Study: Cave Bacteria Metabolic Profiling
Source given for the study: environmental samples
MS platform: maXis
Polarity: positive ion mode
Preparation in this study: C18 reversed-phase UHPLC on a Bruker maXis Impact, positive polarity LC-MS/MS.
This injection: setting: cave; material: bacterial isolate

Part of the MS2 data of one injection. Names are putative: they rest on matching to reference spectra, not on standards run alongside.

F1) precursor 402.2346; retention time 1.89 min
above 33% of base peak	133.0609 [C4H9N2O3+] 129.1014 [C6H13N2O+] 171.1127 [C8H15N2O2+]
8-33%	86.0954 [C5H12N+] 157.0956 143.1164 232.1305 [C9H18N3O4+] 215.1018 [C9H15N2O4+] 271.1381 [C11H19N4O4+] 116.0309
below 8%	245.1254 [C9H17N4O4+] 132.1014 [C6H14NO2+] 229.1550 [C11H21N2O3+] 289.1465
Assignment: C17H32N5O6+; most likely C17H31N5O6 as [M+H]+. No structure assigned. Confidence 0.95.
Possible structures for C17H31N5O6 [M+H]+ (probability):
CC(C)CC(N)C(=O)NCC(=O)NC(C(=O)NC(CC(N)=O)C(=O)O)C(C)C (in silico), p=7%
CCC(C)C(N)C(=O)NCC(=O)NC(C(=O)NC(CC(N)=O)C(=O)O)C(C)C (in silico), p=6%
something else, p=87%

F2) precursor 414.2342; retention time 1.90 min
above 33% of base peak	244.1291 [C10H18N3O4+] 147.0765 [C5H11N2O3+] 130.0493 [C5H8NO3+]
8-33%	143.1179 [C7H15N2O+] 227.1017 [C10H15N2O4+] 245.1328
below 8%	157.1348 [C8H17N2O+] 86.0951 [C5H12N+] 115.0868 [C5H11N2O+] 198.1239 [C9H16N3O2+] 148.0807 131.0490
Assignment: C18H32N5O6+; most likely C18H31N5O6 as [M+H]+. No structure assigned. Class: Polypeptides. Confidence 0.98.
Possible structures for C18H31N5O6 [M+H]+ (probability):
CCC(C)C(NC(=O)CN)C(=O)N1CCCC1C(=O)NC(CCC(N)=O)C(=O)O (in silico), p=11%
CC(C)CC(NC(=O)CN)C(=O)N1CCCC1C(=O)NC(CCC(N)=O)C(=O)O (in silico), p=5%
something else, p=84%

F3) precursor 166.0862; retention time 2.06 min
above 33% of base peak	120.0806 [C8H10N+] 103.0536 [C8H7+]
8-33%	91.0526 [C7H7+] 77.0389 [C6H5+] 104.0566 107.0475 [C7H7O+] 93.0688 [C7H9+] 103.0744 135.0951 108.0534 84.9578 121.0814
below 8%	150.1086 108.0699
Assignment: Level 3: C9H11NO2 | [M+H]+ | Phenylalanine or isomer | NC(Cc1ccccc1)C(=O)O

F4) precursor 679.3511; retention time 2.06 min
above 33% of base peak	679.3503 [precursor] 110.0701 [C5H8N3+] 266.1243 436.2302 244.1287 155.0924 [C6H11N4O+] 408.2325
8-33%	437.2336 323.1439 249.0981 271.1750 156.0956 227.1037 248.1142
Assignment: C29H47N10O9+; most likely C29H46N10O9 as [M+H]+. No structure assigned. Confidence 0.96.
Possible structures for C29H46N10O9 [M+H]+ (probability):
CC(C)CC(NC(=O)CNC(=O)C(CCC(N)=O)NC(=O)C(N)Cc1cnc[nH]1)C(=O)N1CCCC1C(=O)NC(CCC(N)=O)C(=O)O, p=46%
CCC(C)C(NC(=O)CNC(=O)C(CCC(N)=O)NC(=O)C(N)Cc1cnc[nH]1)C(=O)N1CCCC1C(=O)NC(CCC(N)=O)C(=O)O (in silico), p=5%
something else, p=49%

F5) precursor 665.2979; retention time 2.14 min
above 33% of base peak	217.0813 189.0873 415.1449
8-33%	346.1234 433.1590 528.2245 622.0331 173.1282 [C8H17N2O2+] 310.1074 199.0713 312.1548 434.1640 171.0748 284.1607 [C13H22N3O4+]
Assignment: C26H45N6O14+; most likely C26H44N6O14 as [M+H]+. No structure assigned. Confidence 0.91.

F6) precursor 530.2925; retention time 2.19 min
above 33% of base peak	244.1283 261.1197 [C9H17N4O5+] 244.0923 171.1122 [C8H15N2O2+] 227.0662 147.0771 [C5H11N2O3+] 270.1789 185.0539
8-33%	202.0814 129.1020 [C6H13N2O+] 130.0502 [C5H8NO3+] 157.0970 [C7H13N2O2+] 227.1014 226.0827
Assignment: C22H40N7O8+; most likely C22H39N7O8 as [M+H]+. No structure assigned. Confidence 0.92.
Possible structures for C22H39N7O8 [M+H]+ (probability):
CCC(C)C(N)C(=O)NCC(=O)NC(C(=O)NC(CC(N)=O)C(=O)NC(CCC(N)=O)C(=O)O)C(C)C, p=13%
CC(C)CC(N)C(=O)NCC(=O)NC(C(=O)NC(CC(N)=O)C(=O)NC(CCC(N)=O)C(=O)O)C(C)C (in silico), p=3%
something else, p=84%

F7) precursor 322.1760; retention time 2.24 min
above 33% of base peak	120.0802 [C8H10N+]
8-33%	110.0704 [C5H8N3+] 129.1015 [C6H13N2O+] 223.1074 [C11H15N2O3+] 278.0206 121.0848 308.0305 260.0094
below 8%	195.1113 [C10H15N2O2+] 102.0539 [C4H8NO2+] 272.1378 [C15H18N3O2+] 139.0491 [C6H7N2O2+] 219.1505 [C13H19N2O+] 86.0959 [C5H12N+]
Assignment: C16H24N3O4+; most likely C16H23N3O4 as [M+H]+. No structure assigned. Confidence 0.95.

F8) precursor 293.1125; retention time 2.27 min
above 33% of base peak	136.0757 [C8H10NO+] 130.0646 [C9H8N+] 158.0607 [C10H8NO+] 110.0712 165.0526 [C4H9N2O5+]
8-33%	119.0479 [C8H7O+] 201.1027 [C12H13N2O+] 84.0438 [C4H6NO+] 129.1036 [C6H13N2O+] 116.0699 [C5H10NO2+] 84.0794 [C5H10N+] 123.0441 [C7H7O2+] 137.0759 159.0631
Assignment: C14H17N2O5+; most likely C14H16N2O5 as [M+H]+. No structure assigned. Confidence 0.70.
Possible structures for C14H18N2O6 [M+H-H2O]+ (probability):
Glutamyltyrosine, NC(CCC(=O)NC(Cc1ccc(O)cc1)C(=O)O)C(=O)O, p=14%
alpha-Glutamyl-Tyrosine, NC(CCC(=O)O)C(=O)NC(Cc1ccc(O)cc1)C(=O)O, p=5%
something else, p=81%
